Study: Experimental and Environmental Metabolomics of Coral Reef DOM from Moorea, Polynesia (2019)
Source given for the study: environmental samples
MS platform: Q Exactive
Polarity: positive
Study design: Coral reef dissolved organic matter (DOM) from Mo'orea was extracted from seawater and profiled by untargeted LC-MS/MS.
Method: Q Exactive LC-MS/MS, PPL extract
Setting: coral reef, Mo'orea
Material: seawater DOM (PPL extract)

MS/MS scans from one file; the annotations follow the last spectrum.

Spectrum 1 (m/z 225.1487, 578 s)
# intense, > 50 %
207.138 [C13H19O2+]
# moderate, 15–50 %
123.080 [C8H11O+] 107.086 [C8H11+] 147.117 [C11H15+] 165.128 [C11H17O+] 225.148 [C13H21O3+ (precursor)] 125.096 [C8H13O+] 121.101 [C9H13+]
# faint, ≤ 15 %
189.128 [C13H17O+] 99.044 [C5H7O2+] 149.096 [C10H13O+] 119.086 [C9H11+] 137.096 [C9H13O+] 163.112 [C11H15O+] 109.101 [C8H13+] 81.070 [C6H9+] 109.065 [C7H9O+] 95.086 [C7H11+] 105.070 [C8H9+] 123.117 [C9H15+] 109.028 [C6H5O2+] 95.049 [C6H7O+] 127.112 [C8H15O+] 161.133 [C12H17+] 133.101 [C10H13+] 101.060 [C5H9O2+] 151.112 [C10H15O+] 83.049 [C5H7O+] 93.070 [C7H9+] 145.101 [C11H13+] 135.081 [C9H11O+] 151.075 137.132 149.132 171.117
Spectrum 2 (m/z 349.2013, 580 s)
# intense, > 50 %
191.143 [C13H19O+] 233.154 [C15H21O2+] 331.319 349.201 [C20H29O5+ (precursor)] 107.086 [C8H11+] 331.191 [C20H27O4+] 95.086 [C7H11+] 119.086 [C9H11+] 303.195 [C19H27O3+] 133.101 [C10H13+]
# moderate, 15–50 %
149.096 [C10H13O+] 135.081 [C9H11O+] 121.101 [C9H13+] 123.081 [C8H11O+] 271.170 [C18H23O2+] 81.070 [C6H9+] 105.070 [C8H9+] 93.070 [C7H9+] 159.117 [C12H15+] 285.185 [C19H25O2+] 109.101 [C8H13+] 173.133 [C13H17+] 151.112 [C10H15O+] 145.101 [C11H13+] 215.143 [C15H19O+] 171.117 [C13H15+] 317.175 [C19H25O4+] 109.065 [C7H9O+] 147.117 [C11H15+] 299.164 [C19H23O3+] 131.086 [C10H11+] 229.123 [C15H17O2+] 157.102 [C12H13+] 275.059 161.096 [C11H13O+] 121.065 [C8H9O+]
Spectrum 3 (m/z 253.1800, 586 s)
# intense, > 50 %
85.065 [C5H9O+] 197.117 [C11H17O3+] 209.154 [C13H21O2+] 235.169 [C15H23O2+]
# moderate, 15–50 %
107.086 [C8H11+] 113.060 [C6H9O2+] 133.101 [C10H13+] 161.096 121.101 [C9H13+] 95.086 [C7H11+] 119.086 [C9H11+] 177.128 [C12H17O+] 135.081 [C9H11O+] 235.113 159.117 [C12H15+] 151.112 [C10H15O+] 109.101 [C8H13+] 125.096 [C8H13O+] 175.148 [C13H19+] 137.096 [C9H13O+] 81.070 [C6H9+] 147.117 [C11H15+] 217.159 [C15H21O+] 123.117 [C9H15+] 161.060 135.117 [C10H15+] 193.159 [C13H21O+] 141.091 [C8H13O2+] 199.148 [C15H19+] 105.070 [C8H9+] 193.122 [C12H17O2+] 179.107 [C11H15O2+] 253.181 [C15H25O3+ (precursor)] 93.070 [C7H9+]
# faint, ≤ 15 %
175.112 [C12H15O+] 149.133 [C11H17+]
Spectrum 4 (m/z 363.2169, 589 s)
# intense, > 50 %
119.086 [C9H11+] 107.086 [C8H11+] 159.117 [C12H15+] 95.086 [C7H11+] 363.216 [C21H31O5+ (precursor)] 145.101 [C11H13+] 121.101 [C9H13+] 93.070 [C7H9+] 109.101 [C8H13+] 157.101 [C12H13+] 81.070 [C6H9+] 133.101 [C10H13+] 331.191 [C20H27O4+] 123.081 [C8H11O+] 165.091 [C10H13O2+] 285.185 [C19H25O2+] 345.207 [C21H29O4+] 109.065 [C7H9O+] 313.180 [C20H25O3+] 105.070 [C8H9+]
# moderate, 15–50 %
131.086 [C10H11+] 173.133 [C13H17+] 171.117 [C13H15+] 161.096 [C11H13O+] 185.133 [C14H17+] 149.096 [C10H13O+] 147.117 [C11H15+] 143.086 [C11H11+] 95.049 [C6H7O+] 175.112 [C12H15O+] 243.138 [C16H19O2+] 327.196 [C21H27O3+] 137.096 [C9H13O+] 187.111 [C13H15O+] 83.049 [C5H7O+] 147.081 [C10H11O+]
Spectrum 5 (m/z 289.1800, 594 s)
# intense, > 50 %
289.180 [C18H25O3+ (precursor)] 271.169 [C18H23O2+]
# moderate, 15–50 %
243.175 [C17H23O+] 229.123 [C15H17O2+] 173.096 [C12H13O+] 95.086 [C7H11+] 171.117 [C13H15+] 229.159 [C16H21O+] 159.117 [C12H15+] 133.101 [C10H13+] 119.086 [C9H11+] 81.070 [C6H9+] 145.101 [C11H13+] 187.112 [C13H15O+] 211.149 [C16H19+] 169.101 [C13H13+] 107.085 [C8H11+] 121.101 [C9H13+] 257.154 [C17H21O2+] 109.101 [C8H13+] 257.118 253.159 [C18H21O+] 215.108 [C14H15O2+] 93.070 [C7H9+] 173.133 [C13H17+] 225.164 [C17H21+] 157.102 [C12H13+]
# faint, ≤ 15 %
183.117 [C14H15+] 109.065 [C7H9O+] 105.070 [C8H9+] 271.205 215.143 [C15H19O+] 147.117 [C11H15+] 135.117 [C10H15+] 185.133 [C14H17+] 159.081 [C11H11O+]
Spectrum 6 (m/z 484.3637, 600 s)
# intense, > 50 %
170.118 [C9H16NO2+]
# moderate, 15–50 %
172.133 [C9H18NO2+] 154.123 [C9H16NO+] 279.232 [C18H31O2+] 169.122 [C10H17O2+]
# faint, ≤ 15 %
109.101 [C8H13+] 466.353 [C27H48NO5+] 152.107 [C9H14NO+] 128.143 [C8H18N+] 107.086 [C8H11+] 324.217 [C18H30NO4+] 297.243 [C18H33O3+] 188.128 [C9H18NO3+] 81.070 [C6H9+] 95.086 [C7H11+] 153.091 [C9H13O2+] 135.081 [C9H11O+] 484.362 [C27H50NO6+ (precursor)] 125.096 [C8H13O+] 124.112 [C8H14N+] 127.112 [C8H15O+] 306.207 97.101 [C7H13+] 135.117 [C10H15+] 123.117 [C9H15+] 296.259 [C18H34NO2+] 142.123 [C8H16NO+] 342.228 [C18H32NO5+] 137.096 280.227 79.054 153.127 173.117
Spectrum 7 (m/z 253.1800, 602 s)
# intense, > 50 %
197.117 [C11H17O3+]
# moderate, 15–50 %
141.055 [C7H9O3+] 253.181 [C15H25O3+ (precursor)] 179.107 [C11H15O2+]
# faint, ≤ 15 %
95.086 [C7H11+] 123.044 [C7H7O2+] 97.029 [C5H5O2+] 109.101 [C8H13+] 221.154 [C14H21O2+] 107.086 [C8H11+] 81.070 [C6H9+] 151.112 [C10H15O+] 121.101 [C9H13+] 235.113 137.096 [C9H13O+] 175.148 [C13H19+] 119.086 [C9H11+] 95.049 [C6H7O+] 161.133 [C12H17+] 133.101 [C10H13+] 147.117 [C11H15+] 123.117 [C9H15+] 221.118 93.070 [C7H9+] 217.195 193.159 235.169 111.080 135.117 99.044 235.206
Spectrum 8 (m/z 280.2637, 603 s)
# intense, > 50 %
95.086 [C7H11+] 81.070 [C6H9+] 245.227 [C18H29+] 263.237 [C18H31O+] 109.101 [C8H13+]
# moderate, 15–50 %
280.263 [C18H34NO+ (precursor)] 83.086 [C6H11+] 133.101 [C10H13+] 123.117 [C9H15+] 97.101 [C7H13+] 121.101 [C9H13+] 147.117 [C11H15+] 119.086 [C9H11+] 107.086 [C8H11+] 161.133 93.070 [C7H9+] 135.117 [C10H15+] 149.133 [C11H17+] 175.148 163.148 [C12H19+] 100.076 [C5H10NO+] 114.091 [C6H12NO+] 105.070 [C8H9+] 137.133 [C10H17+]
# faint, ≤ 15 %
165.164 [C12H21+] 79.055 [C6H7+] 179.180 [C13H23+] 111.081 [C7H11O+] 91.054 [C7H7+] 97.065 [C6H9O+] 151.148 [C11H19+] 189.164 137.096 [C9H13O+] 128.107 [C7H14NO+] 89.024 111.117 [C8H15+]
Spectrum 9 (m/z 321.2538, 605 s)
# intense, > 50 %
289.228 [C18H29N2O+] 321.254 [C19H33N2O2+ (precursor)]
# moderate, 15–50 %
261.233 [C17H29N2+]
# faint, ≤ 15 %
219.138 [C14H19O2+] 89.060 303.232 95.086 [C7H11+] 133.101 [C10H13+] 121.101 107.086 81.070 109.101 119.086 289.178
Spectrum 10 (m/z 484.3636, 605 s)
# intense, > 50 %
170.118 [C9H16NO2+]
# moderate, 15–50 %
140.107 [C8H14NO+] 158.118 [C8H16NO2+] 183.138 [C11H19O2+] 307.154 279.233 [C18H31O2+] 95.086 [C7H11+] 123.117 [C9H15+] 466.352 [C27H48NO5+]
# faint, ≤ 15 %
107.086 [C8H11+] 81.070 [C6H9+] 142.159 [C9H20N+] 135.081 [C9H11O+] 109.101 [C8H13+] 152.107 [C9H14NO+] 121.101 [C9H13+] 188.129 [C9H18NO3+] 153.091 [C9H13O2+] 484.362 [C27H50NO6+ (precursor)] 125.096 [C8H13O+] 93.070 [C7H9+] 97.101 [C7H13+] 121.065 [C8H9O+] 128.144 [C8H18N+] 403.252 297.243 [C18H33O3+] 119.086 [C9H11+] 133.101 [C10H13+] 135.117 [C10H15+] 83.086 [C6H11+] 97.065 [C6H9O+] 123.081 [C8H11O+] 79.055 [C6H7+] 145.102 [C11H13+] 296.259 [C18H34NO2+] 172.133 [C9H18NO2+]
Spectrum 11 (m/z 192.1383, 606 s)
# intense, > 50 %
119.049 [C8H7O+] 192.138 [C12H18NO+ (precursor)]
# faint, ≤ 15 %
100.076 [C5H10NO+] 163.045 149.029 150.037
Spectrum 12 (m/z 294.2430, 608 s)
# intense, > 50 %
89.060 151.097 277.217 [C18H29O2+]
# moderate, 15–50 %
170.118 [C9H16NO2+] 133.086 151.112 [C10H15O+] 107.086 [C8H11+] 85.101 [C6H13+] 277.240 [C18H31NO+•] 93.070 [C7H9+] 81.070 [C6H9+]
# faint, ≤ 15 %
95.086 [C7H11+] 109.101 [C8H13+] 133.101 [C10H13+] 135.117 [C10H15+] 95.049 [C6H7O+] 161.133 [C12H17+] 79.055 [C6H7+] 121.101 [C9H13+] 259.206 [C18H27O+] 147.117 [C11H15+] 125.096 [C8H13O+] 105.070 [C8H9+] 135.081 [C9H11O+] 119.086 [C9H11+] 97.101 [C7H13+] 153.091 [C9H13O2+] 294.244 [C18H32NO2+ (precursor)] 81.034 [C5H5O+] 83.086 [C6H11+] 231.211 [C17H27+] 91.054 [C7H7+] 149.133 [C11H17+] 241.195 [C18H25+] 123.117 [C9H15+] 107.071
Spectrum 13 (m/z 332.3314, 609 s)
# intense, > 50 %
332.331 [C23H42N+ (precursor)]
# moderate, 15–50 %
91.054 [C7H7+] 240.269 [C16H34N+]
Spectrum 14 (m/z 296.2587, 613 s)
# intense, > 50 %
279.232 [C18H31O2+] 95.086 [C7H11+] 81.070 [C6H9+]
# moderate, 15–50 %
109.101 [C8H13+] 296.261 [C18H34NO2+ (precursor)] 111.081 [C7H11O+] 123.117 [C9H15+] 261.222 [C18H29O+]
# faint, ≤ 15 %
147.117 [C11H15+] 121.101 [C9H13+] 83.086 [C6H11+] 135.117 [C10H15+] 93.070 [C7H9+] 99.081 [C6H11O+] 149.133 [C11H17+] 107.086 [C8H11+] 243.211 [C18H27+] 137.133 [C10H17+] 251.237 [C17H31O+] 173.133 97.101 [C7H13+] 133.101 [C10H13+] 159.117 [C12H15+] 163.148 [C12H19+] 161.133 [C12H17+] 79.055 [C6H7+] 145.101 [C11H13+] 165.128 [C11H17O+] 163.112 119.086 [C9H11+] 195.138 [C12H19O2+] 91.054 [C7H7+] 151.148 [C11H19+] 209.154 [C13H21O2+] 131.086 [C10H11+] 105.070 [C8H9+]
Spectrum 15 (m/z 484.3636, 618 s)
# intense, > 50 %
128.144 [C8H18N+] 156.102 [C8H14NO2+] 174.113 [C8H16NO3+]
# moderate, 15–50 %
279.232 [C18H31O2+] 188.128 [C9H18NO3+] 139.076 [C8H11O2+] 172.133 [C9H18NO2+] 154.123 [C9H16NO+] 298.238 [C17H32NO3+] 266.212 [C16H28NO2+]
# faint, ≤ 15 %
111.081 [C7H11O+] 189.112 [C9H17O4+] 95.086 [C7H11+] 109.101 [C8H13+] 484.358 83.086 [C6H11+] 169.122 [C10H17O2+] 81.070 [C6H9+] 135.117 [C10H15+] 297.243 [C18H33O3+] 296.259 [C18H34NO2+] 153.128 [C10H17O+] 138.091 [C8H12NO+] 170.118 [C9H16NO2+] 466.353 [C27H48NO5+] 107.086 [C8H11+] 128.107 [C7H14NO+] 127.112 [C8H15O+] 93.070 [C7H9+] 121.101 [C9H13+] 261.222 [C18H29O+] 157.086 [C8H13O3+] 123.117 [C9H15+] 137.096 [C9H13O+] 314.269 [C18H36NO3+] 125.096 [C8H13O+]
Spectrum 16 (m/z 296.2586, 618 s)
# intense, > 50 %
279.232 [C18H31O2+] 81.070 [C6H9+] 95.086 [C7H11+] 109.101 [C8H13+] 261.222 [C18H29O+]
# moderate, 15–50 %
135.117 [C10H15+] 121.101 [C9H13+] 123.117 [C9H15+] 127.112 [C8H15O+] 243.211 [C18H27+] 107.086 [C8H11+] 93.070 [C7H9+] 296.260 [C18H34NO2+ (precursor)] 149.133 [C11H17+] 119.086 [C9H11+] 133.101 [C10H13+] 169.122 [C10H17O2+] 163.148 [C12H19+] 278.248 [C18H32NO+] 147.117 [C11H15+] 79.054 [C6H7+] 173.133 83.086 [C6H11+] 139.112 [C9H15O+] 137.133 [C10H17+] 153.127 [C10H17O+]
# faint, ≤ 15 %
161.133 [C12H17+] 159.117 [C12H15+] 97.101 [C7H13+] 145.101 [C11H13+] 141.127 [C9H17O+] 131.086 [C10H11+] 177.164 [C13H21+] 187.148 189.164 224.201 [C14H26NO+]
Spectrum 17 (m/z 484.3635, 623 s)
# intense, > 50 %
89.060 133.086
# moderate, 15–50 %
142.159 [C9H20N+] 156.102 [C8H14NO2+] 174.113 [C8H16NO3+] 327.202 139.075 [C8H11O2+] 140.107 [C8H14NO+] 279.232 [C18H31O2+]
# faint, ≤ 15 %
158.118 [C8H16NO2+] 177.112 85.101 [C6H13+] 183.138 [C11H19O2+] 311.258 [C19H35O3+] 188.128 [C9H18NO3+] 95.086 [C7H11+] 233.227 [C17H29+] 280.227 [C17H30NO2+] 111.080 [C7H11O+] 121.101 [C9H13+] 81.070 [C6H9+] 484.356 83.086 [C6H11+] 467.358 109.101 [C8H13+] 135.117 [C10H15+] 189.112 [C9H17O4+] 297.243 [C18H33O3+] 261.222 [C18H29O+] 138.091 [C8H12NO+] 172.133 [C9H18NO2+] 296.259 [C18H34NO2+] 141.128 [C9H17O+] 107.086 [C8H11+] 298.238 [C17H32NO3+] 93.070
Spectrum 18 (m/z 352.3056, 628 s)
# intense, > 50 %
89.060
# moderate, 15–50 %
133.086 335.279 [C18H39O5+] 195.123 [C8H19O5+] 85.101 [C6H13+]
# faint, ≤ 15 %
177.112 151.097 [C6H15O4+] 107.070 [C4H11O3+] 229.216

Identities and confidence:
1 (225.1487): Likely formula C13H20O3 ([M+H]+, ion C13H21O3+).
2 (349.2013): The ion is C20H29O5+. Confidence 1.00.
3 (253.1800): Likely formula C15H24O3 ([M+H]+, ion C15H25O3+).
4 (363.2169): The ion is C21H31O5+.
5 (289.1800): The ion is C18H25O3+. Confidence 0.99.
6 (484.3637): The ion is C27H50NO6+. Confidence 0.98.
7 (253.1800): Likely formula C15H24O3 ([M+H]+, ion C15H25O3+). Confidence 0.94.
8 (280.2637): The ion is C18H34NO+. Class: Fatty Acyls.
9 (321.2538): Likely formula C19H32N2O2 ([M+H]+, ion C19H33N2O2+). Confidence 0.93.
10 (484.3636): Likely formula C27H49NO6 ([M+H]+, ion C27H50NO6+). Confidence 0.85.
11 (192.1383): The ion is C12H18NO+. Class: Benzene and substituted derivatives.
12 (294.2430): The ion is C18H32NO2+. Confidence 0.91.
13 (332.3314): [M]+ of C23H42N: Benzyl-dimethyl-tetradecylammonium, CCCCCCCCCCCCCC[N+](C)(C)Cc1ccccc1, or an isomer much like it. Class: Benzene and substituted derivatives. Confidence 0.97.
Structure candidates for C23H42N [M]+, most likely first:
97% Benzyl-dimethyl-tetradecylammonium, CCCCCCCCCCCCCC[N+](C)(C)Cc1ccccc1
3% other
14 (296.2587): The ion is C18H34NO2+. Confidence 1.00.
15 (484.3636): Tentative composition C27H50NO6+.
16 (296.2586): The ion is C18H34NO2+.
17 (484.3635): Likely formula C27H49NO6 ([M+H]+, ion C27H50NO6+).
18 (352.3056): Likely formula C18H38O5 ([M+NH4]+, ion C18H42NO5+). Class: Organooxygen compounds. Confidence 0.99.
Structure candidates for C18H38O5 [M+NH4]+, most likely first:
37% 2-[2-[2-(2-decoxyethoxy)ethoxy]ethoxy]ethanol, CCCCCCCCCCOCCOCCOCCOCCO
5% 2-[2-[2-[2-(8-methylnonoxy)ethoxy]ethoxy]ethoxy]ethanol, CC(C)CCCCCCCOCCOCCOCCOCCO
58% other
